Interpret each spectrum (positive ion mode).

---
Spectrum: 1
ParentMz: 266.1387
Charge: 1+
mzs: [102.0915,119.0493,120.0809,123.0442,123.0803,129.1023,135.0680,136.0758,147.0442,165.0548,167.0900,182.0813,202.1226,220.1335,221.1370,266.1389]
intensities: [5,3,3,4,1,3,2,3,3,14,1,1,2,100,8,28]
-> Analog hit: a known compound | CC(CO)NC(Cc1ccc(O)cc1)C(=O)O | [M+H]+ | delta +26.0157 | +C2H2. Likely C14H19NO4, observed as [M+H]+. Likely change: C2H2 more (two carbons and a double bond). Eluted at 0.9 min.
Peak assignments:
102.0915 = C5H12NO+
119.0493 = C8H7O+
123.0442 = C7H7O2+
136.0758 = C8H10NO+
147.0442 = C9H7O2+
165.0548 = C9H9O3+
182.0813 = C9H12NO3+ loss of C5H8O
202.1226 = C13H16NO+ loss of CH2O2 + H2O
220.1335 = C13H18NO2+ loss of CH2O2
266.1389 = precursor

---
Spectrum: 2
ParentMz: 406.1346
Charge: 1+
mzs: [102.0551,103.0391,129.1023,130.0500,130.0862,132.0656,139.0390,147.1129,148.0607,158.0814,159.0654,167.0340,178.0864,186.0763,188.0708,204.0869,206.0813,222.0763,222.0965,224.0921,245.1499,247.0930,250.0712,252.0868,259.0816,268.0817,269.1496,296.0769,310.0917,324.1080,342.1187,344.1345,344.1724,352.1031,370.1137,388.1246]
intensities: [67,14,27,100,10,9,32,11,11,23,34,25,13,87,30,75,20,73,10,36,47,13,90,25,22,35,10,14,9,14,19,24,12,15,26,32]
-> C16H24NO11+; most likely C16H23NO11 as [M+H]+. No structure assigned. Likely class: Carboxylic acids and derivatives. Eluted at 1.0 min.
Peak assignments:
102.0551 = C4H8NO2+
103.0391 = C4H7O3+
130.0500 = C5H8NO3+
130.0862 = C6H12NO2+
132.0656 = C5H10NO3+
139.0390 = C7H7O3+
148.0607 = C5H10NO4+
158.0814 = C7H12NO3+
159.0654 = C7H11O4+
167.0340 = C8H7O4+
178.0864 = C10H12NO2+
186.0763 = C8H12NO4+
188.0708 = C11H10NO2+
204.0869 = C8H14NO5+
206.0813 = C11H12NO3+
222.0763 = C11H12NO4+
222.0965 = C8H16NO6+
224.0921 = C11H14NO4+
252.0868 = C12H14NO5+
259.0816 = C11H15O7+
268.0817 = C12H14NO6+
296.0769 = C13H14NO7+
310.0917 = C14H16NO7+ loss of C2H8O4
324.1080 = C15H18NO7+ loss of CH6O4
342.1187 = C15H20NO8+ loss of CH2O2 + H2O
344.1345 = C15H22NO8+ loss of CH2O3
352.1031 = C16H18NO8+ loss of 3 H2O
370.1137 = C16H20NO9+ loss of 2 H2O
388.1246 = C16H22NO10+ loss of H2O

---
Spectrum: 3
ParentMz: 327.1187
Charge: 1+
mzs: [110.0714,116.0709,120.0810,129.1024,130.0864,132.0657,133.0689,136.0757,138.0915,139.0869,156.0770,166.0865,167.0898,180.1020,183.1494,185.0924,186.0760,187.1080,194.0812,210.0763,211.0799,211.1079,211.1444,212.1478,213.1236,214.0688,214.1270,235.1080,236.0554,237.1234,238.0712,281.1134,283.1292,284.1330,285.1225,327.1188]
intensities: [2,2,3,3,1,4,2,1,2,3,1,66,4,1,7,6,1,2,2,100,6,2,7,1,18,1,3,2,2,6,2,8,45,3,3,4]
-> C14H19N2O7+; most likely C14H18N2O7 as [M+H]+. No structure assigned. Eluted at 1.3 min.
Peak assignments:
166.0865 = C9H12NO2+
185.0924 = C8H13N2O3+
210.0763 = C10H12NO4+
211.1444 = C11H19N2O2+
213.1236 = C10H17N2O3+
237.1234 = C12H17N2O3+ loss of C2H2O4
281.1134 = C13H17N2O5+ loss of CH2O2
283.1292 = C13H19N2O5+ loss of CO2
327.1188 = precursor

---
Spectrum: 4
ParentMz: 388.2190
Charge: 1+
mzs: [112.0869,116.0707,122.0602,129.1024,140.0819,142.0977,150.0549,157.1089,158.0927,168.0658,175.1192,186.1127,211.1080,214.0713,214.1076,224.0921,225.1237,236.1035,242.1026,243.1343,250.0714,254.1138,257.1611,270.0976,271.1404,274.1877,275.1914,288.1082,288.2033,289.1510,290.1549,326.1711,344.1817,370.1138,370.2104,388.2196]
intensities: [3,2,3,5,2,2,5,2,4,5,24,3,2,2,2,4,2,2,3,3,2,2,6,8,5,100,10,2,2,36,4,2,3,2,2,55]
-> Best ion formula, uncertain: C16H30N5O6+. Eluted at 1.4 min.
Peak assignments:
150.0549 = C8H8NO2+
158.0927 = C6H12N3O2+
168.0658 = C8H10NO3+
175.1192 = C6H15N4O2+
257.1611 = C11H21N4O3+
270.0976 = C12H16NO6+
271.1404 = C11H19N4O4+
274.1877 = C11H24N5O3+
289.1510 = C11H21N4O5+ loss of C5H9NO
388.2196 = precursor

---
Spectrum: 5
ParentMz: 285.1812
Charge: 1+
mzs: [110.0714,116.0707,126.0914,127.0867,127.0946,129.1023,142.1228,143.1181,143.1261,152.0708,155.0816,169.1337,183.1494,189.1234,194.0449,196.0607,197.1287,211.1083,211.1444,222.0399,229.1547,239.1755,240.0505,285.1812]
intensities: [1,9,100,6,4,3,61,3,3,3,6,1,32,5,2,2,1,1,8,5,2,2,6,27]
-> C14H25N2O4+; most likely C14H24N2O4 as [M+H]+. No structure assigned. Eluted at 1.5 min.
Peak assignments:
116.0707 = C5H10NO2+
126.0914 = C7H12NO+
127.0867 = C6H11N2O+
142.1228 = C8H16NO+
155.0816 = C7H11N2O2+
183.1494 = C10H19N2O+
189.1234 = C8H17N2O3+ loss of C6H8O
211.1444 = C11H19N2O2+ loss of C3H6O2
285.1812 = precursor

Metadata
Sample origin: Pseudomonas sp. GM60
Mass spectrometer: Q Exactive
Study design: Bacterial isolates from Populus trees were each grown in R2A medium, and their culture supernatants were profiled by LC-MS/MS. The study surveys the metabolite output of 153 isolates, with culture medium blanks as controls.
Strain: Pseudomonas sp. GM60
Material: culture supernatant
Medium: R2A
Extract: methanol-water (1:1)
Method: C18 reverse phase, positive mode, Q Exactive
Study: Populus trees 153 microbial isolates
Tags: Populus tree, Plant-microbiome
